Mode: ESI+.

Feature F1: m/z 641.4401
* '181.1219' '10' [C11H17O2+]
* '189.1627' '9' [C14H21+]
* '299.2332' '12'
* '327.2291' '11'
* '331.2243' '7'
* '407.3293' '15' [C29H43O+]
* '435.3234' '12' [C30H43O2+]
* '453.3358' '100' [C30H45O3+ (loss of C9H16O4)]
* '454.3382' '31'
* '554.2532' '11'
Identity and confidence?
C39H61O7+; most likely C39H60O7 as [M+H]+. No structure assigned. Class: Prenol lipids. Elutes at 7.1 min.

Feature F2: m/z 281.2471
* '95.0845' '61' [C7H11+ (loss of C11H22O2)]
* '97.1011' '43' [C7H13+ (loss of C11H20O2)]
* '105.0707' '49' [C8H9+ (loss of C10H24O2)]
* '107.0855' '64' [C8H11+ (loss of C10H22O2)]
* '109.1012' '100' [C8H13+ (loss of C10H20O2)]
* '119.0848' '84' [C9H11+ (loss of C9H22O2)]
* '123.1177' '44'
* '133.1013' '85'
* '147.1145' '63'
* '161.1329' '58'
Annotation?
Ion formula C18H33O2+; adduct and structure open. Elutes at 7.4 min.

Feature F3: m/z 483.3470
* '121.1005' '44'
* '135.1170' '45'
* '147.1161' '46' [C11H15+]
* '177.1264' '41' [C12H17O+]
* '181.1240' '57'
* '189.1637' '84' [C14H21+]
* '191.1784' '100' [C14H23+]
* '215.1424' '93' [C15H19O+]
* '233.1519' '59'
* '236.1272' '45'
Identity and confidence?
Ion formula C31H47O4+; adduct and structure open. Elutes at 7.5 min.

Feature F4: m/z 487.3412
* '137.1306' '5'
* '285.1835' '6' [C19H25O2+]
* '381.3130' '10' [C27H41O+ (loss of C3H6O4)]
* '423.3250' '39' [C29H43O2+ (loss of CH2O2 + H2O)]
* '424.3293' '11'
* '427.3176' '5'
* '439.3157' '5'
* '469.3294' '100' [C30H45O4+ (loss of H2O)]
* '470.3329' '36'
* '471.3359' '7'
Identity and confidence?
C30H47O5+; most likely C30H46O5 as [M+H]+. No structure assigned. Elutes at 7.1 min.

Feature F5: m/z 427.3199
* '121.1011' '54'
* '135.1170' '30'
* '149.1321' '32' [C11H17+]
* '159.1151' '33'
* '175.1126' '47'
* '187.1115' '51' [C13H15O+]
* '231.1746' '32' [C16H23O+ (loss of C12H20O2)]
* '340.2757' '100' [C24H36O+•]
* '381.3136' '64' [C27H41O+ (loss of CH2O2)]
* '427.3188' '84' [C28H43O3+ precursor]
What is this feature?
Ion formula C28H43O3+; adduct and structure open. Elutes at 7.4 min.

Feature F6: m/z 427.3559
* '121.1018' '17'
* '135.1158' '18'
* '163.1128' '17'
* '165.0913' '100' [C10H13O2+]
* '173.0957' '15' [C12H13O+]
* '177.0904' '19' [C11H13O2+]
* '189.0899' '15' [C12H13O2+]
* '191.1053' '20'
* '205.1220' '26' [C13H17O2+]
* '409.3096' '24'
Identity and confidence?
Ion formula C29H47O2+; adduct and structure open. Elutes at 7.6 min.

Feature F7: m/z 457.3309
* '107.0859' '56' [C8H11+]
* '109.0644' '68' [C7H9O+]
* '109.1015' '52' [C8H13+]
* '119.0849' '55' [C9H11+]
* '133.1015' '87'
* '135.0435' '79' [C8H7O2+]
* '135.1168' '88'
* '147.1164' '100' [C11H15+]
* '161.1319' '55' [C12H17+]
* '175.1474' '55' [C13H19+]
Identity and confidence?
Tentative composition C29H45O4+. Elutes at 7.1 min.

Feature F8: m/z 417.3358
* '119.0847' '32' [C9H11+]
* '125.0594' '58' [C7H9O2+]
* '133.1008' '26'
* '151.0758' '54' [C9H11O2+]
* '153.0545' '100' [C8H9O3+]
* '179.1059' '32' [C11H15O2+]
* '193.0881' '85'
* '199.1114' '27' [C14H15O+]
* '223.1478' '44' [C17H19+ (loss of C10H26O3)]
* '291.2650' '36'
Identity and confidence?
Ion formula C27H45O3+; adduct and structure open. Elutes at 7.5 min.
Chance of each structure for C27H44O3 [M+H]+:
- Calcitriol, C=C1C(=CC=C2CCCC3(C)C2CCC3C(C)CCCC(C)(C)O)CC(O)CC1O 0.31
- Secalciferol, C=C1CCC(O)CC1=CC=C1CCCC2(C)C1CCC2C(C)CCC(O)C(C)(C)O 0.26
- Tacalcitol, C=C1C(=CC=C2CCCC3(C)C2CCC3C(C)CCC(O)C(C)C)CC(O)CC1O 0.10
- none of these 0.33

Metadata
Species: Atta texana
Instrument: maXis
Extract: dichloromethane-methanol (2:1)
Method: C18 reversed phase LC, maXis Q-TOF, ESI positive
Setting: fungus garden layer D
Material: fungus garden
Project: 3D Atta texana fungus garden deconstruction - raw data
